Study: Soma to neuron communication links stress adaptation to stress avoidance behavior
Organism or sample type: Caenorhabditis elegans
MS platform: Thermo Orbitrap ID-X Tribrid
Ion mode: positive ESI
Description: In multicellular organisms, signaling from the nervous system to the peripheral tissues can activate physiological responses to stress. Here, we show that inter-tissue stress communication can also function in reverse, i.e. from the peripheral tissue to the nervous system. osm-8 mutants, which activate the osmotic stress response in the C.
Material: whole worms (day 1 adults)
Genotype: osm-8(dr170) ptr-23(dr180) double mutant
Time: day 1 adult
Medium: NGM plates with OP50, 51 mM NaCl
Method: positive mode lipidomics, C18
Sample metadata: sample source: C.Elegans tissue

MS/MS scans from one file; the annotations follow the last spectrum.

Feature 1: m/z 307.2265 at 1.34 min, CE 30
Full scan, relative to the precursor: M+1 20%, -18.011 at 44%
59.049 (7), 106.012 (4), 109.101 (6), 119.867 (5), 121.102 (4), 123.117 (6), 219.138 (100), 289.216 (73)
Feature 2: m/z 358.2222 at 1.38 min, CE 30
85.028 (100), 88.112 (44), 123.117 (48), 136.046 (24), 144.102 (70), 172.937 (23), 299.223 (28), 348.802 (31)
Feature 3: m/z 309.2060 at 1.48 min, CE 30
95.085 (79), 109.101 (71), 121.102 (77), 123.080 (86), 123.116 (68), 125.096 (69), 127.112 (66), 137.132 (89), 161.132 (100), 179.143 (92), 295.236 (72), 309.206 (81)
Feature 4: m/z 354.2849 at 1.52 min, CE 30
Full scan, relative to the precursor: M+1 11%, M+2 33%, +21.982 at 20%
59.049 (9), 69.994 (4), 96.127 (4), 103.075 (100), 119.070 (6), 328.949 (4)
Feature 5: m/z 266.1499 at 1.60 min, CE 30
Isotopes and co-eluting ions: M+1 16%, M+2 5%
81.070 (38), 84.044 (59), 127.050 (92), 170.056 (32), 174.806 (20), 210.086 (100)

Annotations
1 (307.2265): Likely formula C19H30O3 ([M+H]+, ion C19H31O3+). Confidence 0.89.
Annotated peaks: 59.049 = C3H7O+; 109.101 = C8H13+ loss of C11H18O3; 121.102 = C9H13+ loss of C10H18O3; 123.117 = C9H15+ loss of C10H16O3; 219.138 = C14H19O2+ loss of C5H12O; 289.216 = C19H29O2+ loss of H2O
2 (358.2222): Composition C18H32NO6+; not identified further. Likely class: Fatty Acyls. Confidence 0.98.
Annotated peaks: 85.028 = C4H5O2+; 88.112 = C5H14N+; 123.117 = C9H15+; 144.102 = C7H14NO2+
3 (309.2060): Composition C18H29O4+; not identified further.
Ranked candidates for C18H28O4 [M+H]+: CC(C)=CCCC(C)=CCCC(C)=CCOC(=O)CC(=O)O: 0.29; COC1C=CC(C)C(O)=CC(=O)OC(C)C(C)CCC=C1C: 0.03; other: 0.68
Annotated peaks: 95.085 = C7H11+; 109.101 = C8H13+; 121.102 = C9H13+ loss of C9H16O4; 123.080 = C8H11O+ loss of C10H18O3; 123.116 = C9H15+ loss of C9H14O4; 125.096 = C8H13O+ loss of C10H16O3; 137.132 = C10H17+ loss of C8H12O4; 161.132 = C12H17+ loss of C6H12O4; 179.143 = C12H19O+ loss of C6H10O3; 309.206 = C18H29O4+ (precursor)
4 (354.2849): Likely formula C17H36O6 ([M+NH4]+, ion C17H40NO6+). Likely class: Organooxygen compounds. Confidence 0.91.
Ranked candidates for C17H36O6 [M+NH4]+: CCCCOCCOCCOCOCCOCCOCCCC: 0.42; other: 0.58
Annotated peaks: 59.049 = C3H7O+; 103.075 = C5H11O2+; 119.070 = C5H11O3+
5 (266.1499): Likely formula C13H19N3O3 ([M+H]+, ion C13H20N3O3+). Confidence 0.77.
Ranked candidates for C13H19N3O3 [M+H]+: C=CCn1c(=O)n(CC=C)c(=O)n(C(C)(C)C)c1=O (in silico): 0.10; 1-butyl-3,5-bis(prop-2-enyl)-1,3,5-triazinane-2,4,6-trione, C=CCn1c(=O)n(CC=C)c(=O)n(CCCC)c1=O: 0.04; other: 0.86
Annotated peaks: 81.070 = C6H9+ loss of C7H11N3O3; 84.044 = C4H6NO+ loss of C9H14N2O2; 127.050 = C5H7N2O2+ loss of C8H13NO; 170.056 = C6H8N3O3+ loss of C7H12; 210.086 = C9H12N3O3+ loss of C4H8
